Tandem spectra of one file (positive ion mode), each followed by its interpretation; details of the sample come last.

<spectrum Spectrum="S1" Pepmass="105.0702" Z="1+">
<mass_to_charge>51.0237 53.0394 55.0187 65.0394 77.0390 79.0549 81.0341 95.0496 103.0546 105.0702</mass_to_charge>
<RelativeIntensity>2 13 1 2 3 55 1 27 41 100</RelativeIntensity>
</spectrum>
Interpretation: Composition C8H9+; not identified further. Collision energy 27.5.
Peak formulas, by exact mass: 51.0237 = C4H3+ (loss of C4H6) | 53.0394 = C4H5+ (loss of C4H4) | 77.0390 = C6H5+ (loss of C2H4) | 79.0549 = C6H7+ (loss of C2H2) | 105.0702 = C8H9+ precursor

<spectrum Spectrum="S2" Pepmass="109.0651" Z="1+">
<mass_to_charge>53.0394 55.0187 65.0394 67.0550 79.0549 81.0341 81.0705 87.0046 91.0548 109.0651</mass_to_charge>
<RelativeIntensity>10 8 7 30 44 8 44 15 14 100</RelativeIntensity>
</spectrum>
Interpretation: Likely formula C7H8O ([M+H]+, ion C7H9O+). Collision energy 27.5.
Peak formulas, by exact mass: 53.0394 = C4H5+ (loss of C3H4O) | 55.0187 = C3H3O+ (loss of C4H6) | 65.0394 = C5H5+ (loss of C2H4O) | 67.0550 = C5H7+ (loss of C2H2O) | 79.0549 = C6H7+ (loss of CH2O) | 81.0341 = C5H5O+ (loss of C2H4) | 81.0705 = C6H9+ (loss of CO) | 91.0548 = C7H7+ (loss of H2O) | 109.0651 = C7H9O+ precursor
Candidates for C7H8O [M+H]+, with the chance of each: 2-Allylfuran, C=CCc1ccco1 6% | 3-prop-2-enylfuran, C=CCc1ccoc1 4% | something else 90%

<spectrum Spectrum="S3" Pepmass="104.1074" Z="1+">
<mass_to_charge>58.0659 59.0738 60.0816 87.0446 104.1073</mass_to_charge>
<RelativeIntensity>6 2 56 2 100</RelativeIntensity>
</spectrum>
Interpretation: Choline, C[N+](C)(C)CCO; C5H14NO, [M]+. No standard was run. Class: Organonitrogen compounds. Collision energy 27.5.
Peak formulas, by exact mass: 58.0659 = C3H8N+ dimethyliminium | 60.0816 = C3H10N+ protonated trimethylamine | 104.1073 = C5H14NO+ precursor
Candidates for C5H14NO [M]+, with the chance of each: Choline, C[N+](C)(C)CCO 93% | something else 7%

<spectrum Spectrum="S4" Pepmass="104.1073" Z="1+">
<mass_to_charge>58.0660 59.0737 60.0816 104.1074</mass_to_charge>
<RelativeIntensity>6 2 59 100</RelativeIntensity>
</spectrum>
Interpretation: Choline, C[N+](C)(C)CCO; C5H14NO, [M]+. No standard was run. Class: Organonitrogen compounds. Collision energy 27.5.
Peak formulas, by exact mass: 58.0660 = C3H8N+ dimethyliminium | 60.0816 = C3H10N+ protonated trimethylamine | 104.1074 = C5H14NO+ precursor
Candidates for C5H14NO [M]+, with the chance of each: Choline, C[N+](C)(C)CCO 93% | something else 7%

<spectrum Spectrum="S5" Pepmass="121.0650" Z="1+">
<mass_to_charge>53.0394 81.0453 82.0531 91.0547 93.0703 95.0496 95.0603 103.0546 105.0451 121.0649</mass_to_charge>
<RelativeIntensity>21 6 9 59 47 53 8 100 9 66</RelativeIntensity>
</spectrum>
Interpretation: Composition C8H9O+; not identified further. Collision energy 27.5.
Peak formulas, by exact mass: 53.0394 = C4H5+ (loss of C4H4O) | 91.0547 = C7H7+ (loss of CH2O) | 93.0703 = C7H9+ (loss of CO) | 95.0496 = C6H7O+ (loss of C2H2) | 103.0546 = C8H7+ (loss of H2O) | 121.0649 = C8H9O+ precursor

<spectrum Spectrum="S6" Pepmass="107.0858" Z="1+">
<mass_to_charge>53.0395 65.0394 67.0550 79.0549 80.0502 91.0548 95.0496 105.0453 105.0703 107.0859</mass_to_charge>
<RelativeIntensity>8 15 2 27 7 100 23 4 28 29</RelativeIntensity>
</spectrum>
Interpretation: Composition C8H11+; not identified further. Collision energy 27.5.
Peak formulas, by exact mass: 53.0395 = C4H5+ (loss of C4H6) | 65.0394 = C5H5+ (loss of C3H6) | 79.0549 = C6H7+ (loss of C2H4) | 91.0548 = C7H7+ (loss of CH4) | 107.0859 = C8H11+ precursor
Candidates for C8H12O [M+H-H2O]+, with the chance of each: 2,5-dimethylcyclohexa-2,4-dien-1-ol, CC1=CC=C(C)C(O)C1 7% | 1,5-dimethylcyclohexa-2,4-dien-1-ol, CC1=CC=CC(C)(O)C1 6% | 1,4-dimethylcyclohexa-2,4-dien-1-ol, CC1=CCC(C)(O)C=C1 5% | something else 82%

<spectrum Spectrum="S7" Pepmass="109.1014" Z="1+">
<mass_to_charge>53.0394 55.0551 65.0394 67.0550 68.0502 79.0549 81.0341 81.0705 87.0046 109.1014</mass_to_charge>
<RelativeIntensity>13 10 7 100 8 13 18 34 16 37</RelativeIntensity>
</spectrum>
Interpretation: Composition C8H13+; not identified further. Collision energy 27.5.
Peak formulas, by exact mass: 53.0394 = C4H5+ (loss of C4H8) | 55.0551 = C4H7+ (loss of C4H6) | 65.0394 = C5H5+ (loss of C3H8) | 67.0550 = C5H7+ (loss of C3H6) | 79.0549 = C6H7+ (loss of C2H6) | 81.0705 = C6H9+ (loss of C2H4) | 109.1014 = C8H13+ precursor

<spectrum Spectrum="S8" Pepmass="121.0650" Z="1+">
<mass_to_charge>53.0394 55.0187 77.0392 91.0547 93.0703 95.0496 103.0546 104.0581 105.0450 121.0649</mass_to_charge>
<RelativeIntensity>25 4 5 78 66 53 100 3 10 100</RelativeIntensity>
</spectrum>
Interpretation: Composition C8H9O+; not identified further. Collision energy 27.5.
Peak formulas, by exact mass: 53.0394 = C4H5+ (loss of C4H4O) | 77.0392 = C6H5+ (loss of C2H4O) | 91.0547 = C7H7+ (loss of CH2O) | 93.0703 = C7H9+ (loss of CO) | 95.0496 = C6H7O+ (loss of C2H2) | 103.0546 = C8H7+ (loss of H2O) | 121.0649 = C8H9O+ precursor

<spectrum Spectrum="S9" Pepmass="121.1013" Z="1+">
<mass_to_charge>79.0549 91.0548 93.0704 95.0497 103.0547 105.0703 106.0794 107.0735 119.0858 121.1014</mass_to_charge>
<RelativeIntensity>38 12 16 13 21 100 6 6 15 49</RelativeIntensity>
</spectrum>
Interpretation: Composition C9H13+; not identified further. Class: Benzene and substituted derivatives. Collision energy 27.5.
Peak formulas, by exact mass: 79.0549 = C6H7+ (loss of C3H6) | 91.0548 = C7H7+ (loss of C2H6) | 93.0704 = C7H9+ (loss of C2H4) | 105.0703 = C8H9+ (loss of CH4) | 121.1014 = C9H13+ precursor

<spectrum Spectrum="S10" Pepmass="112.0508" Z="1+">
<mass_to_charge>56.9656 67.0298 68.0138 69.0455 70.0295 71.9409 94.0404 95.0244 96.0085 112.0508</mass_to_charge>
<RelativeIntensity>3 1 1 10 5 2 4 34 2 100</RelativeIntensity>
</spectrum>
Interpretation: Putatively Cytosine (C4H5N3O, [M+H]+): N=c1ccnc(O)[nH]1. Class: Diazines. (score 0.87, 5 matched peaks). Collision energy 27.5.
Peak formulas, by exact mass: 67.0298 = C3H3N2+ (loss of CH3NO) | 68.0138 = C3H2NO+ (loss of CH4N2) | 69.0455 = C3H5N2+ (loss of HNCO) | 94.0404 = C4H4N3+ (loss of H2O) | 95.0244 = C4H3N2O+ (loss of NH3) | 112.0508 = C4H6N3O+ precursor

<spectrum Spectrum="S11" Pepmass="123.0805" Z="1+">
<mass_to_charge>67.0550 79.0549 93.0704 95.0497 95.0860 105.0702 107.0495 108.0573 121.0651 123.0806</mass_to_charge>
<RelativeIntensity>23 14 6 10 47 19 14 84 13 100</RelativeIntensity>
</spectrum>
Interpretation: Likely formula C8H10O ([M+H]+, ion C8H11O+). Class: Phenols. Collision energy 27.5.
Peak formulas, by exact mass: 67.0550 = C5H7+ (loss of C3H4O) | 79.0549 = C6H7+ (loss of C2H4O) | 93.0704 = C7H9+ (loss of CH2O) | 95.0497 = C6H7O+ (loss of C2H4) | 95.0860 = C7H11+ (loss of CO) | 105.0702 = C8H9+ (loss of H2O) | 107.0495 = C7H7O+ (loss of CH4) | 108.0573 = C7H8O+• | 123.0806 = C8H11O+ precursor
Candidates for C8H10O [M+H]+, with the chance of each: 2,6-Xylenol, Cc1cccc(C)c1O 25% | 2,3-dimethylphenol, Cc1cccc(O)c1C 8% | 3,4-Xylenol, Cc1ccc(O)cc1C 8% | 2,4-dimethylphenol, Cc1ccc(O)c(C)c1 5% | something else 54%

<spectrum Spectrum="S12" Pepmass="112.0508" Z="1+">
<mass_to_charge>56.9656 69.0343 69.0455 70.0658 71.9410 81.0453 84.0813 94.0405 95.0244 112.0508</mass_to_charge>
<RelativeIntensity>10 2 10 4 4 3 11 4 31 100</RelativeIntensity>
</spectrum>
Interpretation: Likely formula C4H5N3O ([M+H]+, ion C4H6N3O+). Collision energy 27.5.
Peak formulas, by exact mass: 69.0455 = C3H5N2+ (loss of HNCO) | 94.0405 = C4H4N3+ (loss of H2O) | 95.0244 = C4H3N2O+ (loss of NH3) | 112.0508 = C4H6N3O+ precursor
Candidates for C4H5N3O [M+H]+, with the chance of each: Cytosine, N=c1ccnc(O)[nH]1 28% | Isocytosine, Nc1nc(=O)cc[nH]1 6% | something else 66%

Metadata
Species named by the depositors: Vachellia farnesiana
Instrument: Q Exactive
Dataset: Reference metabolome of Vachellia farnesiana, several tissues, redundant spectra removed
